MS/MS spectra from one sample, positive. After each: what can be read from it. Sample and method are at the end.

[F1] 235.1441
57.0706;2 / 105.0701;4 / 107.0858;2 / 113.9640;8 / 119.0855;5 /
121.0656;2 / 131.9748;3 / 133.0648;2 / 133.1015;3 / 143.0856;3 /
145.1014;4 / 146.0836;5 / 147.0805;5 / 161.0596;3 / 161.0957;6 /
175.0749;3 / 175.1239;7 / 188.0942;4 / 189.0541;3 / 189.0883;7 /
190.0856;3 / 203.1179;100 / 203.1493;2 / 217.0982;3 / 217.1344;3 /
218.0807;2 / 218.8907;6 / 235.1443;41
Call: The ion is C13H19N2O2+. (p = 0.96). Elutes at 2.3 min.
Peak assignments: 119.0855 C9H11+; 147.0805 C10H11O+; 161.0957 C11H13O+; 175.1239 C11H15N2+; 203.1179 C12H15N2O+; 235.1443 C13H19N2O2+ precursor

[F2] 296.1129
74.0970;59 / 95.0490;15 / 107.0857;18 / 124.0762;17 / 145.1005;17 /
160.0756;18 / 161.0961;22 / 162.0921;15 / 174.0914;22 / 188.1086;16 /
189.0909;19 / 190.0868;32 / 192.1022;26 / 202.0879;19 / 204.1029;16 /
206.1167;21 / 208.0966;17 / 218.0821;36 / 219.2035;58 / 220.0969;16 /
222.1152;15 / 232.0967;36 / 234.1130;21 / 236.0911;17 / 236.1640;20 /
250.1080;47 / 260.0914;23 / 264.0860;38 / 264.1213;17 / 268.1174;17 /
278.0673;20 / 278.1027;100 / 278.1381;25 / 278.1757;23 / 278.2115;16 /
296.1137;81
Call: The ion is C14H18NO6+. (p = 0.99). Elutes at 2.3 min.
Peak assignments: 74.0970 C4H12N+; 95.0490 C6H7O+; 107.0857 C8H11+; 124.0762 C7H10NO+; 160.0756 C10H10NO+; 161.0961 C11H13O+; 162.0921 C10H12NO+; 174.0914 C11H12NO+; 189.0909 C12H13O2+; 190.0868 C11H12NO2+; 192.1022 C11H14NO2+; 204.1029 C12H14NO2+; 208.0966 C11H14NO3+; 218.0821 C12H12NO3+; 220.0969 C12H14NO3+; 232.0967 C13H14NO3+; 234.1130 C13H16NO3+; 250.1080 C13H16NO4+; 278.1027 C14H16NO5+; 296.1137 C14H18NO6+ precursor

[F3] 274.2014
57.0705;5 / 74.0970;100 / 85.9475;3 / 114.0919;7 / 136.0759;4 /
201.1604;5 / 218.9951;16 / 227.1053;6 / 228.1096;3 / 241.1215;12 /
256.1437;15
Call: The ion is C14H28NO4+. (p = 0.94). Elutes at 2.3 min.
Peak assignments: 57.0705 C4H9+; 74.0970 C4H12N+; 114.0919 C6H12NO+

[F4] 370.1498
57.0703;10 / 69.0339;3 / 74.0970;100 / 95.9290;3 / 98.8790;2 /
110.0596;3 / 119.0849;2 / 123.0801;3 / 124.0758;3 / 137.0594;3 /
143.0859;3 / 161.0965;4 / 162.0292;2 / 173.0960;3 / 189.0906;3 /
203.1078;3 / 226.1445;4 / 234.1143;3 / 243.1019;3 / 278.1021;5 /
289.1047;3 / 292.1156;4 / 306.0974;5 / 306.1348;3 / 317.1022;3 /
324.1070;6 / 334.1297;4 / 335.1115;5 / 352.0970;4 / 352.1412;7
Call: Tentative composition C17H24NO8+. (p = 0.81). Elutes at 2.7 min.
Peak assignments: 57.0703 C4H9+; 74.0970 C4H12N+; 278.1021 C14H16NO5+; 306.0974 C15H16NO6+; 334.1297 C17H20NO6+

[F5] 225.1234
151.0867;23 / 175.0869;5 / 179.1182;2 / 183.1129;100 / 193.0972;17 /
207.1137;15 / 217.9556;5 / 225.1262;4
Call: C11H17N2O3+; most likely C11H16N2O3 as [M+H]+. No structure assigned. (p = 0.87). Elutes at 2.9 min.
Peak assignments: 151.0867 C8H11N2O+; 175.0869 C10H11N2O+; 183.1129 C9H15N2O2+; 193.0972 C10H13N2O2+; 207.1137 C11H15N2O2+; 225.1262 C11H17N2O3+ precursor

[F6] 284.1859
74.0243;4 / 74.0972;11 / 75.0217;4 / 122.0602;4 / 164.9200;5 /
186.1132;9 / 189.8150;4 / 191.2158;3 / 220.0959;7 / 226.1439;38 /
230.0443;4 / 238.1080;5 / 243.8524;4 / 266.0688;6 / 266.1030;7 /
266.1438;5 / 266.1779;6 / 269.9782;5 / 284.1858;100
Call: The ion is C15H26NO4+. (p = 0.97). Elutes at 1.2 min.
Peak assignments: 74.0243 C2H4NO2+; 74.0972 C4H12N+; 122.0602 C7H8NO+; 186.1132 C9H16NO3+; 226.1439 C12H20NO3+; 284.1858 C15H26NO4+ precursor

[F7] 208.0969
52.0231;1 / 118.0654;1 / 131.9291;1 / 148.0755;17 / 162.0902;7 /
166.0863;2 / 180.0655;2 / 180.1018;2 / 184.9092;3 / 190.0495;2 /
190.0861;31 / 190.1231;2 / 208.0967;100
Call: The ion is C11H14NO3+. (p = 1.00). Elutes at 3.2 min.
Peak assignments: 148.0755 C9H10NO+; 166.0863 C9H12NO2+; 180.0655 C9H10NO3+; 180.1018 C10H14NO2+; 190.0861 C11H12NO2+; 208.0967 C11H14NO3+ precursor

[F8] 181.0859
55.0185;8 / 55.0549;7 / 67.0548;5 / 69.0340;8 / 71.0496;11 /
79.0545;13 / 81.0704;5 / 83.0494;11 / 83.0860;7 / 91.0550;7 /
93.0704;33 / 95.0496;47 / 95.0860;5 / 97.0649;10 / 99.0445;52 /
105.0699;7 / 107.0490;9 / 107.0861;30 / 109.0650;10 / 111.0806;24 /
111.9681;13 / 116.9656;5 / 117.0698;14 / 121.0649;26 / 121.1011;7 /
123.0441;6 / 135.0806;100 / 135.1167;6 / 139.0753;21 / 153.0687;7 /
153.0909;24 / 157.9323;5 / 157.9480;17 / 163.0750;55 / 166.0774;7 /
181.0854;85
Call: The ion is C10H13O3+. (p = 1.00). Elutes at 3.0 min.
Peak assignments: 55.0185 C3H3O+; 55.0549 C4H7+; 67.0548 C5H7+; 69.0340 C4H5O+; 71.0496 C4H7O+; 79.0545 C6H7+; 81.0704 C6H9+; 83.0494 C5H7O+; 83.0860 C6H11+; 91.0550 C7H7+; 93.0704 C7H9+; 95.0496 C6H7O+; 95.0860 C7H11+; 97.0649 C6H9O+; 99.0445 C5H7O2+; 105.0699 C8H9+; 107.0490 C7H7O+; 107.0861 C8H11+; 109.0650 C7H9O+; 111.0806 C7H11O+; 117.0698 C9H9+; 121.0649 C8H9O+; 123.0441 C7H7O2+; 135.0806 C9H11O+; 139.0753 C8H11O2+; 153.0909 C9H13O2+; 163.0750 C10H11O2+; 181.0854 C10H13O3+ precursor

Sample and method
Source given for the study: environmental samples
MS platform: Q Exactive
Preparation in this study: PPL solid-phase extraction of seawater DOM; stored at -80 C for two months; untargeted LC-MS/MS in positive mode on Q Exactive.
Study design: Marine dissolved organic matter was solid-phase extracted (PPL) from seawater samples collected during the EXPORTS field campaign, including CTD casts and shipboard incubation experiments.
Setting: shipboard incubation experiment
Method: LC-MS/MS positive mode, Q Exactive
Material: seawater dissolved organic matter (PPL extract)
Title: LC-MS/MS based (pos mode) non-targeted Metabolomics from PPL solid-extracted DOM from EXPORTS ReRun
